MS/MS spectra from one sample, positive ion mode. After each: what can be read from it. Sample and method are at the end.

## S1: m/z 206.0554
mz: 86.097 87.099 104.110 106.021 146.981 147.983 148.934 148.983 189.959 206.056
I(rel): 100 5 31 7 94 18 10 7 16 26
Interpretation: Composition C5H14NNaO4P+; not identified further. This ion alone may not settle the call. Eluted at 75 s.
Peak formulas, by exact mass: 86.097: C5H12N+; 146.981: C2H5NaO4P+ loss of C3H9N; 206.056: C5H14NNaO4P+ (precursor)

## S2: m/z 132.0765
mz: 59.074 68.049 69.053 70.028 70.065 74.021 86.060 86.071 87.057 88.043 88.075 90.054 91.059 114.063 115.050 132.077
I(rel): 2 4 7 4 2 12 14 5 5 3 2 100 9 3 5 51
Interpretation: Ion C4H10N3O2+, likely [M+H]+ of C4H9N3O2; structure open. Likely class: Carboxylic acids and derivatives. Eluted at 79 s.
Peak formulas, by exact mass: 86.071: C3H8N3+ loss of CH2O2; 90.054: C3H8NO2+ loss of CH2N2; 115.050: C4H7N2O2+ loss of NH3; 132.077: C4H10N3O2+ (precursor)
Chance of each structure for C4H9N3O2 [M+H]+: 36% Creatine, CN(CC(=O)O)C(=N)N; 7% 2-carbamimidamidopropanoic acid, CC(NC(=N)N)C(=O)O; 57% other

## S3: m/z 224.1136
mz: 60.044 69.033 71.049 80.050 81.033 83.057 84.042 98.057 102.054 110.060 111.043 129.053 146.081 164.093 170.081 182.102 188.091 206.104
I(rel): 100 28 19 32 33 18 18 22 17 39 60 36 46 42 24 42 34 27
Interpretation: Ion C8H18NO6+, likely [M+H]+ of C8H17NO6; structure open. Likely class: Organooxygen compounds. Eluted at 83 s.
Peak formulas, by exact mass: 60.044: C2H6NO+; 69.033: C4H5O+; 71.049: C4H7O+; 80.050: C5H6N+; 81.033: C5H5O+; 110.060: C6H8NO+; 146.081: C6H12NO3+ loss of C2H6O3; 170.081: C8H12NO3+ loss of 3 H2O; 182.102: C6H16NO5+ loss of C2H2O; 188.091: C8H14NO4+ loss of 2 H2O
Chance of each structure for C8H17NO6 [M+H]+: 45% N-(1,3,4,5,6-pentahydroxyhexan-2-yl)acetamide, CC(=O)NC(CO)C(O)C(O)C(O)CO; 10% N-[(2S,3R,4R,5R)-2,3,4,5,6-pentahydroxyhexyl]acetamide, CC(=O)NCC(O)C(O)C(O)C(O)CO; 4% CC(=O)NC(CO)C(O)C(CO)OCO; 41% other

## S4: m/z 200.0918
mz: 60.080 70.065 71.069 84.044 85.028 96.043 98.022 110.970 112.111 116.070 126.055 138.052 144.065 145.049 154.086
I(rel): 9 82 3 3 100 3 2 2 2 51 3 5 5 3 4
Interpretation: Ion C9H14NO4+, likely [M+H]+ of C9H13NO4; structure open. Likely class: Carboxylic acids and derivatives. Eluted at 125 s.
Peak formulas, by exact mass: 60.080: C3H10N+; 70.065: C4H8N+; 85.028: C4H5O2+; 116.070: C5H10NO2+ loss of C4H4O2; 144.065: C6H10NO3+ loss of C3H4O; 154.086: C8H12NO2+ loss of CH2O2
Chance of each structure for C9H13NO4 [M+H]+: 18% 1-(4-oxobutanoyl)pyrrolidine-2-carboxylic acid, O=CCCC(=O)N1CCCC1C(=O)O; 5% 1-(3-oxobutanoyl)pyrrolidine-2-carboxylic acid, CC(=O)CC(=O)N1CCCC1C(=O)O (in silico); 77% other

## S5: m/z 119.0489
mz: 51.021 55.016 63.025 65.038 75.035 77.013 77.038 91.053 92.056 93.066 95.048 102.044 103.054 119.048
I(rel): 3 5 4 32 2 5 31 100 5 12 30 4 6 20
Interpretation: Composition C8H7O+; not identified further. May be an in-source fragment. Eluted at 156 s.
Peak formulas, by exact mass: 65.038: C5H5+ loss of C3H2O; 77.038: C6H5+ loss of C2H2O; 91.053: C7H7+ loss of CO; 119.048: C8H7O+ (precursor)

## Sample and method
Species named by the depositors: Homo sapiens
Instrument: 6545 Q-TOF LC/MS
Project: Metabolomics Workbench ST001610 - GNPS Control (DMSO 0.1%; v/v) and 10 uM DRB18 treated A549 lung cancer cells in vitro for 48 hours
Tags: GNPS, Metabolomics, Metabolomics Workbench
